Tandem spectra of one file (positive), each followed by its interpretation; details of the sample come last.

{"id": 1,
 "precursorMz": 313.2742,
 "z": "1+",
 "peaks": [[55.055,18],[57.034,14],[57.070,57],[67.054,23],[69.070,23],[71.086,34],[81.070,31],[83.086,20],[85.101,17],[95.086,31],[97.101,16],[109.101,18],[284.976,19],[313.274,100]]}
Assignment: Composition C19H37O3+; not identified further. Confidence 1.00. Observed at 7.2 min.
Fragment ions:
- 55.055 C4H7+
- 57.034 C3H5O+
- 57.070 C4H9+
- 67.054 C5H7+
- 69.070 C5H9+
- 71.086 C5H11+
- 81.070 C6H9+
- 83.086 C6H11+
- 85.101 C6H13+
- 95.086 C7H11+
- 97.101 C7H13+
- 109.101 C8H13+
- 313.274 C19H37O3+ (precursor)

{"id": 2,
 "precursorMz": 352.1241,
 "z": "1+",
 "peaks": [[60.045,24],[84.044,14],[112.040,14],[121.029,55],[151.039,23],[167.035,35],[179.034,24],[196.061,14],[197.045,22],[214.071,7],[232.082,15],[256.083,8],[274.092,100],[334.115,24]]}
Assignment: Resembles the [M+H]+ spectrum of Aceneuramic acid (CC(=O)NC(C(O)CC(=O)C(=O)O)C(O)C(O)C(O)CO, m/z 310.1133); the precursor differs by +C2H2O. Likely C13H21NO10, observed as [M+H]+. The scaffold is a hypothesis. Observed at 7.1 min.
Fragment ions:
- 60.045 C2H6NO+
- 84.044 C4H6NO+
- 112.040 C5H6NO2+
- 121.029 C7H5O2+
- 151.039 C8H7O3+
- 167.035 C8H7O4+
- 179.034 C9H7O4+
- 214.071 C9H12NO5+
- 232.082 C9H14NO6+
- 256.083 C11H14NO6+ (loss of C2H8O4)
- 274.092 C11H16NO7+ (loss of C2H6O3)
- 334.115 C13H20NO9+ (loss of H2O)

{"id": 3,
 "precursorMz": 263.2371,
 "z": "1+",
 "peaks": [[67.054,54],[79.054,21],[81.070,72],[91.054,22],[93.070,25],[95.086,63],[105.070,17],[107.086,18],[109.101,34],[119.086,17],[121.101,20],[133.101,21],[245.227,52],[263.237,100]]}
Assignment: Composition C18H31O+; not identified further. Confidence 1.00. Observed at 7.2 min.
Fragment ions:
- 67.054 C5H7+
- 79.054 C6H7+
- 81.070 C6H9+
- 91.054 C7H7+
- 93.070 C7H9+
- 95.086 C7H11+
- 105.070 C8H9+
- 107.086 C8H11+
- 109.101 C8H13+
- 119.086 C9H11+
- 121.101 C9H13+
- 133.101 C10H13+
- 245.227 C18H29+ (loss of H2O)
- 263.237 C18H31O+ (precursor)

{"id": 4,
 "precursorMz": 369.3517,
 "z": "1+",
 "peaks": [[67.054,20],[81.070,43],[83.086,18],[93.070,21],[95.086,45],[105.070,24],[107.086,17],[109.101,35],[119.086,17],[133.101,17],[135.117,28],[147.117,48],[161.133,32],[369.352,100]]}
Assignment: Composition C27H45+; not identified further. Confidence 1.00. Observed at 7.3 min.
Fragment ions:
- 67.054 C5H7+
- 81.070 C6H9+
- 83.086 C6H11+
- 93.070 C7H9+
- 95.086 C7H11+
- 105.070 C8H9+
- 107.086 C8H11+
- 109.101 C8H13+
- 119.086 C9H11+
- 133.101 C10H13+
- 135.117 C10H15+
- 147.117 C11H15+
- 161.133 C12H17+
- 369.352 C27H45+ (precursor)

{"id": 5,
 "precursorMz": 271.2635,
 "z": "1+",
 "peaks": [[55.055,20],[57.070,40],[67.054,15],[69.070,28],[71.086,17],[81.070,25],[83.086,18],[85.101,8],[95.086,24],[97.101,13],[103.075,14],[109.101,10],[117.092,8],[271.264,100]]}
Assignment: Likely formula C17H34O2 ([M+H]+, ion C17H35O2+). Likely class: Fatty Acyls. Confidence 0.98. Observed at 7.2 min.
Fragment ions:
- 55.055 C4H7+
- 57.070 C4H9+
- 67.054 C5H7+
- 69.070 C5H9+
- 71.086 C5H11+
- 81.070 C6H9+
- 83.086 C6H11+
- 85.101 C6H13+
- 95.086 C7H11+
- 97.101 C7H13+
- 103.075 C5H11O2+
- 109.101 C8H13+
- 117.092 C6H13O2+
- 271.264 C17H35O2+ (precursor)

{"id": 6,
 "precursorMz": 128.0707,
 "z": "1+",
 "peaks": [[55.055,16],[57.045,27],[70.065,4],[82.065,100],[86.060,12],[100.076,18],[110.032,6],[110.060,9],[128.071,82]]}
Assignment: Composition C6H10NO2+; not identified further. Confidence 1.00. Observed at 7.3 min.
Fragment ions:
- 55.055 C4H7+ (loss of C2H3NO2)
- 70.065 C4H8N+ (loss of C2H2O2)
- 82.065 C5H8N+ (loss of CH2O2)
- 86.060 C4H8NO+ (loss of C2H2O)
- 100.076 C5H10NO+ (loss of CO)
- 110.060 C6H8NO+ (loss of H2O)
- 128.071 C6H10NO2+ (precursor)

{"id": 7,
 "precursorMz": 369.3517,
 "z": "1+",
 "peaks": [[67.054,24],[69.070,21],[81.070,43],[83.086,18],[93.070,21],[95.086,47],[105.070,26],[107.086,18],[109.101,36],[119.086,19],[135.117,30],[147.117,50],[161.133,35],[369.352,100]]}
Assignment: Composition C27H45+; not identified further. Likely class: Steroids and steroid derivatives. Confidence 1.00. Observed at 7.1 min.
Fragment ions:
- 67.054 C5H7+
- 69.070 C5H9+
- 81.070 C6H9+
- 83.086 C6H11+
- 93.070 C7H9+
- 95.086 C7H11+
- 105.070 C8H9+
- 107.086 C8H11+
- 109.101 C8H13+
- 119.086 C9H11+
- 135.117 C10H15+
- 147.117 C11H15+
- 161.133 C12H17+
- 369.352 C27H45+ (precursor)

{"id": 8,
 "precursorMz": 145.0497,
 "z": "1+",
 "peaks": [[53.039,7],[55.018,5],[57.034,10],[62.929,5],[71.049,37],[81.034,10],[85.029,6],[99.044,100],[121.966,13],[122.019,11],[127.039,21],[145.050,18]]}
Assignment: Composition C6H9O4+; not identified further. Confidence 1.00. Observed at 7.2 min.
Fragment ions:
- 53.039 C4H5+ (loss of C2H4O4)
- 55.018 C3H3O+ (loss of C3H6O3)
- 57.034 C3H5O+ (loss of C3H4O3)
- 71.049 C4H7O+ (loss of C2H2O3)
- 81.034 C5H5O+ (loss of CH2O2 + H2O)
- 85.029 C4H5O2+ (loss of C2H4O2)
- 99.044 C5H7O2+ (loss of CH2O2)
- 127.039 C6H7O3+ (loss of H2O)
- 145.050 C6H9O4+ (precursor)

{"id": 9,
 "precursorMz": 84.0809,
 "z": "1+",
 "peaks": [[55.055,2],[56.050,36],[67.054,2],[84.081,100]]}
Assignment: Composition C5H10N+; not identified further. Confidence 1.00. Observed at 7.3 min.
Fragment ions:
- 55.055 C4H7+ (loss of CH3N)
- 56.050 C3H6N+ (loss of C2H4)
- 67.054 C5H7+ (loss of NH3)
- 84.081 C5H10N+ (precursor)

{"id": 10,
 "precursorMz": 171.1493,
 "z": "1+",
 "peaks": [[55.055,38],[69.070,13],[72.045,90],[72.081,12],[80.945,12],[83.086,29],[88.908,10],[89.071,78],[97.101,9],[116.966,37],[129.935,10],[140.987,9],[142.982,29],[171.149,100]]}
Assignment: Likely formula C9H18N2O ([M+H]+, ion C9H19N2O+). Confidence 0.97. Observed at 7.2 min.
Possible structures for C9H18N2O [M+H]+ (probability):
- 0.24 3-Cyclohexyl-1,1-dimethylurea, CN(C)C(=O)NC1CCCCC1
- 0.76 something else
Fragment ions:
- 55.055 C4H7+
- 69.070 C5H9+
- 72.045 C3H6NO+ (loss of C6H13N)
- 72.081 C4H10N+ (loss of C5H9NO)
- 83.086 C6H11+ (loss of C3H8N2O)
- 89.071 C3H9N2O+ (loss of C6H10)
- 97.101 C7H13+ (loss of C2H6N2O)
- 171.149 C9H19N2O+ (precursor)

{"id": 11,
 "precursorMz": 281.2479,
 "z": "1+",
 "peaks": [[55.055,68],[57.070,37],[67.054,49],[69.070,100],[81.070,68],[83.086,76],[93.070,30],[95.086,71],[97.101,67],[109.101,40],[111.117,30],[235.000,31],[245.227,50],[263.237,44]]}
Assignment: Composition C18H33O2+; not identified further. Confidence 1.00. Observed at 7.3 min.
Fragment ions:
- 55.055 C4H7+
- 57.070 C4H9+
- 67.054 C5H7+
- 69.070 C5H9+
- 81.070 C6H9+
- 83.086 C6H11+
- 93.070 C7H9+
- 95.086 C7H11+
- 97.101 C7H13+
- 109.101 C8H13+
- 111.117 C8H15+
- 245.227 C18H29+ (loss of 2 H2O)
- 263.237 C18H31O+ (loss of H2O)

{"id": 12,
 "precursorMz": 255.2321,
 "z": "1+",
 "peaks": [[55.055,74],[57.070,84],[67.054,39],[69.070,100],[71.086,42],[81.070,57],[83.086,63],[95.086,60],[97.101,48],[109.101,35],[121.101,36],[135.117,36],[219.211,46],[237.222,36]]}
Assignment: Composition C16H31O2+; not identified further. Confidence 1.00. Observed at 7.2 min.
Fragment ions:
- 55.055 C4H7+
- 57.070 C4H9+
- 67.054 C5H7+
- 69.070 C5H9+
- 71.086 C5H11+
- 81.070 C6H9+
- 83.086 C6H11+
- 95.086 C7H11+
- 97.101 C7H13+
- 109.101 C8H13+
- 121.101 C9H13+
- 135.117 C10H15+
- 219.211 C16H27+ (loss of 2 H2O)
- 237.222 C16H29O+ (loss of H2O)

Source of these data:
Species: Mus musculus
Mass spectrometer: Q Exactive
Preparation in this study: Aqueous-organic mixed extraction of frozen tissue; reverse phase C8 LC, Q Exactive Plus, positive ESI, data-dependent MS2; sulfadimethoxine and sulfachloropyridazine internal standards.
Material: large intestine tissue
Time: 12 days post infection
Method: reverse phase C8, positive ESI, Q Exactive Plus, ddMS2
Setting: 7.5 cm from anus
Treatment: uninfected control
Health: healthy
Data set: Mice GIMap Large-Intestine Positive
Accession: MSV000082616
